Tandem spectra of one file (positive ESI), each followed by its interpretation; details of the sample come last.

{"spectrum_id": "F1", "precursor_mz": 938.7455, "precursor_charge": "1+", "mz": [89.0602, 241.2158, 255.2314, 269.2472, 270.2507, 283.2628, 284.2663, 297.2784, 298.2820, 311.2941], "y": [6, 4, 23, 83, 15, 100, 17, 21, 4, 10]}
No annotation. Eluted at 6.8 min.

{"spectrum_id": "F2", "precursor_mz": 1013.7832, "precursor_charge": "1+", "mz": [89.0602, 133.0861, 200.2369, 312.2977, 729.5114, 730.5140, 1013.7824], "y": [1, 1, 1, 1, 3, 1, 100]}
Unassigned. Eluted at 7.7 min.

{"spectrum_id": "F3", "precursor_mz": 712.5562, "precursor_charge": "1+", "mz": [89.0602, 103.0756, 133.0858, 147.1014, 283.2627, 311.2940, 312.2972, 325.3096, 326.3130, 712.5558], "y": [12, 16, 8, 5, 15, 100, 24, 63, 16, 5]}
Likely formula C37H74O11 ([M+NH4]+, ion C37H78NO11+). (p = 0.98). Eluted at 6.1 min.
Ranked candidates for C37H74O11 [M+NH4]+: CCCCCCCCCCCCCCCCCC(=O)OCCOCCOCCOCCOCCOCCOCCOCCOCCOC (0.24) | CCCCCCCCCCCCCCCCCCC(=O)OCCOCCOCCOCCOCCOCCOCCOCCOCCO (0.05) | other (0.71)

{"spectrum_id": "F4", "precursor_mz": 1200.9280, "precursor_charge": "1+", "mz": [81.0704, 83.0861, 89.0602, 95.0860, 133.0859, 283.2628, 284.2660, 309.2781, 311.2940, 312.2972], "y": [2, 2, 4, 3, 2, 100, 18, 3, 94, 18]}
Unknown. Eluted at 7.0 min.

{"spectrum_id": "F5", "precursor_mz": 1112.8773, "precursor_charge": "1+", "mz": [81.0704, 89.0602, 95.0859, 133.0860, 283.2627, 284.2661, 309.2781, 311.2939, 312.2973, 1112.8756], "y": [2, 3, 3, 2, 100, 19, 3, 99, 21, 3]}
Unknown. Eluted at 7.2 min.

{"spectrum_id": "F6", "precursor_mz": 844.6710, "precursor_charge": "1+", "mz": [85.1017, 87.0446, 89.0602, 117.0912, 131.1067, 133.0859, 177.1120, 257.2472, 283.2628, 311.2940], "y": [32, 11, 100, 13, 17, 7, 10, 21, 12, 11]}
Likely formula C44H90O13 ([M+NH4]+, ion C44H94NO13+). (p = 0.92). Eluted at 6.1 min.
Ranked candidates for C44H90O13 [M+NH4]+: CCCCCCCCCCCCCCOCC(C)OCC(C)OCC(C)OCC(C)OCC(C)OCC(C)OCCOCCOCCOCCOCCOCCO (0.11) | other (0.89)

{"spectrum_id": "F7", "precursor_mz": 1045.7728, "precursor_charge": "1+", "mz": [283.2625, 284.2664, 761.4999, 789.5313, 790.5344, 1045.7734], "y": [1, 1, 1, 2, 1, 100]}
No confident match or formula. Eluted at 7.3 min.

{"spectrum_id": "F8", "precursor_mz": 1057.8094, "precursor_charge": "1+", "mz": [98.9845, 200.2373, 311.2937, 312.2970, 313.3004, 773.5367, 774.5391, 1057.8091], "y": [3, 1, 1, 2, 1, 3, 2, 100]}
Not annotated. Eluted at 7.4 min.

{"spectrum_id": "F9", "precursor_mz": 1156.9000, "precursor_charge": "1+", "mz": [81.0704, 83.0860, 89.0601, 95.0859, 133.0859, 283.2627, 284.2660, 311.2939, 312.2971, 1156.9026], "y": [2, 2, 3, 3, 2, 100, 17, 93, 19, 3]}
No annotation. Eluted at 7.1 min.

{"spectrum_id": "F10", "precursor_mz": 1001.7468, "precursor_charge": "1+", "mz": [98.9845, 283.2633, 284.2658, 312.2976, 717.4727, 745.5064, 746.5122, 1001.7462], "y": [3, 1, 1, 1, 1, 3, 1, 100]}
No confident match or formula. Eluted at 7.4 min.

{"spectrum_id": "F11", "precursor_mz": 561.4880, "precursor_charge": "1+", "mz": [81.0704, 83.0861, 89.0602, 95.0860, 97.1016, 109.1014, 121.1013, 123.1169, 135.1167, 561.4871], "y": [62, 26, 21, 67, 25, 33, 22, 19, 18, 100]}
Ion formula C36H65O4+; adduct and structure open. Likely class: Fatty Acyls. (p = 1.00). Eluted at 6.5 min.

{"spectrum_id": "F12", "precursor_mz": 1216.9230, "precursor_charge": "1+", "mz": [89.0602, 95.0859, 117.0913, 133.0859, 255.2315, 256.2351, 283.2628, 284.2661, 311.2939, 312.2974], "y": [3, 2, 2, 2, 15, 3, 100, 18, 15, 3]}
No annotation. Eluted at 6.9 min.

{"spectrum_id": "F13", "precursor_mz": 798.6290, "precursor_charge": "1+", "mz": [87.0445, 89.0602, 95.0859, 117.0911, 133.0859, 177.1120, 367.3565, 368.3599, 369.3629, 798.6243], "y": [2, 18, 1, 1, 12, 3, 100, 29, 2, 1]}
Likely formula C42H84O12 ([M+NH4]+, ion C42H88NO12+). Likely class: Fatty Acyls. (p = 0.95). Eluted at 6.6 min.
Ranked candidates for C42H84O12 [M+NH4]+: CCCCCCCCCCCCCCCCCCCCCC(=O)OCCOCCOCCOCCOCCOCCOCCOCCOCCOCCO (in silico) (0.20) | other (0.80)

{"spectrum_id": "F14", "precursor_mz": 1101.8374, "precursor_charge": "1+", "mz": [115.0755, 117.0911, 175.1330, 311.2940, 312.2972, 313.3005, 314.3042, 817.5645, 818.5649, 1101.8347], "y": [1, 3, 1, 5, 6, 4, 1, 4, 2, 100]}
Not annotated. Eluted at 7.0 min.

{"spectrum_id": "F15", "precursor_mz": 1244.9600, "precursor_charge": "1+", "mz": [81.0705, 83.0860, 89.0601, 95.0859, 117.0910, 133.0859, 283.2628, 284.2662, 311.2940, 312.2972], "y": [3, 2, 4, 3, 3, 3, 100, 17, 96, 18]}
Not annotated. Eluted at 6.8 min.

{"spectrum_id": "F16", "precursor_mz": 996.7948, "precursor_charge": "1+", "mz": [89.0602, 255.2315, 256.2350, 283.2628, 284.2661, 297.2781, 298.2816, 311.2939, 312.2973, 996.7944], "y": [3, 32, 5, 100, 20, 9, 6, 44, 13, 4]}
No confident match or formula. Eluted at 7.6 min.

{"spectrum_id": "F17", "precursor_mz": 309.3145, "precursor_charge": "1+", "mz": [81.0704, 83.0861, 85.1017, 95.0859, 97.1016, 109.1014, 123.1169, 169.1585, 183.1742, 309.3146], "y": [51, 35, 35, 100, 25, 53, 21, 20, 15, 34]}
Ion formula C21H41O+; adduct and structure open. (p = 0.99). Eluted at 6.3 min.

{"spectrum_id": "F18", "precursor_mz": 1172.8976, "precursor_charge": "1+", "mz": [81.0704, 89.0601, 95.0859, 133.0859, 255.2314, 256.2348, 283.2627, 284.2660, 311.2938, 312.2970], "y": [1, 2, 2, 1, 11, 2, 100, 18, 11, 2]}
Unknown. Eluted at 7.0 min.

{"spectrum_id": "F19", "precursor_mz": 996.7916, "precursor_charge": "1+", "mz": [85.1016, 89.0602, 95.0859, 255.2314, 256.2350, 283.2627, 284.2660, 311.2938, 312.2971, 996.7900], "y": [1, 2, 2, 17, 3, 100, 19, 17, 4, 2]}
Unknown. Eluted at 7.5 min.

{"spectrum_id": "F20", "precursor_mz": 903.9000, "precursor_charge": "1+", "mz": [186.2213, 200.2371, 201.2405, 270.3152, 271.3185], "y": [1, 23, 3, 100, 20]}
Unassigned. Eluted at 7.7 min.

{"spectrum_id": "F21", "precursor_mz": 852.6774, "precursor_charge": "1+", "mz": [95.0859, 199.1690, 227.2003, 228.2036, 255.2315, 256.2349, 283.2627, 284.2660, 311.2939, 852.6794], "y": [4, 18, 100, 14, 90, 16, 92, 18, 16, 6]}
Likely formula C46H90O12 ([M+NH4]+, ion C46H94NO12+). Likely class: Glycerolipids. (p = 0.94). Eluted at 7.3 min.
Ranked candidates for C46H90O12 [M+NH4]+: CCCCCCCCCCCCCCCC(=O)OCCOCCOCCOCCOCCOCCOCCOCCOCCOC(=O)CCCCCCCCCCC (0.48) | CCCCCCCCCCCCCC(=O)OCCOCCOCCOCCOCCOCCOCCOCCOCCOC(=O)CCCCCCCCCCCCC (in silico) (0.06) | other (0.46)

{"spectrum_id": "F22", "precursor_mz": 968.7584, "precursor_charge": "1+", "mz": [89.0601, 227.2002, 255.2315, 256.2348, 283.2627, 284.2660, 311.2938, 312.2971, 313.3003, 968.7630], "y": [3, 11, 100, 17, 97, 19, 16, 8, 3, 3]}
Unassigned. Eluted at 6.1 min.

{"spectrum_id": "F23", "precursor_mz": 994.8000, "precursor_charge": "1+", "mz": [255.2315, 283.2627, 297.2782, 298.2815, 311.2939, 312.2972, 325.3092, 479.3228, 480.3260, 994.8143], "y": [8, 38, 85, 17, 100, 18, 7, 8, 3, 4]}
Unknown. Eluted at 7.6 min.

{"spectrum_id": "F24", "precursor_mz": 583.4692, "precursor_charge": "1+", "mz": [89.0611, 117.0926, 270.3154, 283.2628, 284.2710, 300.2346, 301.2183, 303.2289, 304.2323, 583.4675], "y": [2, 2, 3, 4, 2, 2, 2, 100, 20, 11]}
Ion formula C36H64NaO4+; adduct and structure open. (p = 0.95). Eluted at 7.5 min.

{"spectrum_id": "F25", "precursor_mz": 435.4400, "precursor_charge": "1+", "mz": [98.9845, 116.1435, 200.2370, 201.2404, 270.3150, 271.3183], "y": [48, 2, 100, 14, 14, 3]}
Not annotated. Eluted at 7.7 min.

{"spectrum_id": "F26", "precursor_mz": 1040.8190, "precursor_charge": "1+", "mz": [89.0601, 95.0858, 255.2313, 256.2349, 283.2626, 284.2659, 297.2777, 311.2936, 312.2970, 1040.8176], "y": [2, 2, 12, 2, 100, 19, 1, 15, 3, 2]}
No confident match or formula. Eluted at 7.3 min.

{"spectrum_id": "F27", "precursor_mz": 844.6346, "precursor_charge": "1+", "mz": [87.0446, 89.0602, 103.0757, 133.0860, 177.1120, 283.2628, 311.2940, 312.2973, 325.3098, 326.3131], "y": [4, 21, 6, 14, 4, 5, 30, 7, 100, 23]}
Likely formula C43H86O14 ([M+NH4]+, ion C43H90NO14+). (p = 0.94). Eluted at 6.1 min.

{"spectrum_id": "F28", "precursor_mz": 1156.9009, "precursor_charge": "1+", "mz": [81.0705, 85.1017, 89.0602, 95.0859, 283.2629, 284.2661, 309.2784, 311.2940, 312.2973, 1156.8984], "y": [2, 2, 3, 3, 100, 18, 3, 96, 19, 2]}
Unassigned. Eluted at 7.2 min.

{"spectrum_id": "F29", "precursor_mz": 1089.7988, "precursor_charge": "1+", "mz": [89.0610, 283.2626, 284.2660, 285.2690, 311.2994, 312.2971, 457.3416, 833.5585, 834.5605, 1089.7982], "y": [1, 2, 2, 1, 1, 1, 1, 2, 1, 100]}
Unknown. Eluted at 7.2 min.

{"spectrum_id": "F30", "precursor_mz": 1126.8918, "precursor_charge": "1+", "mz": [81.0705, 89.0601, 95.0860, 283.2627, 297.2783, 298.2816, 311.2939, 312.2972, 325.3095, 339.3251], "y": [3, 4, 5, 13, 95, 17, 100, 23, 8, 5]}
No confident match or formula. Eluted at 6.8 min.

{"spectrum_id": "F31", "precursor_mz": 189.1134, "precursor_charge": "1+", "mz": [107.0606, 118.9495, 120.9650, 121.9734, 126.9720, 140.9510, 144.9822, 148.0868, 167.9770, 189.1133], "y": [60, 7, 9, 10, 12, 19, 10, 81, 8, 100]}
Ion formula C10H13N4+; adduct and structure open. (p = 1.00). Eluted at 7.8 min.

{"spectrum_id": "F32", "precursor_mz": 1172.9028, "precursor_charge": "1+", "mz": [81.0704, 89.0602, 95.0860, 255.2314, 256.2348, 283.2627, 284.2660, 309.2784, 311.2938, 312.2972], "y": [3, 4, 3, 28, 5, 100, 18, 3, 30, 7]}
No annotation. Eluted at 7.1 min.

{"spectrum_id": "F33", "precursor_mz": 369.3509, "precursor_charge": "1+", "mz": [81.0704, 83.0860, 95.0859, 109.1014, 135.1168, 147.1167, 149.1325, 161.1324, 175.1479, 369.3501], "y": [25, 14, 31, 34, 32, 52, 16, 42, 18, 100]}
Formula only (level 4): ion C27H45+; adduct uncertain. Eluted at 7.4 min.

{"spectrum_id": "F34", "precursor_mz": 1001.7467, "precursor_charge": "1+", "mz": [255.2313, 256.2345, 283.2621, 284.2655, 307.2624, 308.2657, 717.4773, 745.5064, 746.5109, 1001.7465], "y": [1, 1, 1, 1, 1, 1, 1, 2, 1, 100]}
No annotation. Eluted at 7.5 min.

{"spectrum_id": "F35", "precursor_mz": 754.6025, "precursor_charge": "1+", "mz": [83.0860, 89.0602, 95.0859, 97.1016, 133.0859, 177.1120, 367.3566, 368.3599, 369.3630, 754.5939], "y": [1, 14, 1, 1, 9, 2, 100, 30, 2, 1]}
Likely formula C40H80O11 ([M+NH4]+, ion C40H84NO11+). (p = 0.96). Eluted at 6.6 min.
Ranked candidates for C40H80O11 [M+NH4]+: CCCCCCCCCCCCCCCCCCCCCC(=O)OCCOCCOCCOCCOCCOCCOCCOCCOCCO (in silico) (0.20) | other (0.80)

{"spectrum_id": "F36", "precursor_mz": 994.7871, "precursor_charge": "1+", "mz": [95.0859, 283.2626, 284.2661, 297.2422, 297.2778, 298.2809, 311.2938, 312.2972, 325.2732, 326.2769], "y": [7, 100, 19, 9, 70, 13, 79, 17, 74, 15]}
Unknown. Eluted at 7.1 min.

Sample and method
Species: Homo sapiens
Acquired on: Q Exactive
Preparation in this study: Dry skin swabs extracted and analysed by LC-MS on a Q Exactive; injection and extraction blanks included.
Study design: Skin swabs from the left hip of two human corpses were collected at multiple time points during a forensic decomposition study. The design follows days since placement and the transition before and after body rupture.
Material: skin swab, left hip (dry swab)
Clinical group: post rupture
Time: 14 days since placement
Data set: Swabs from Forensics Body Decomposition Project
Accession: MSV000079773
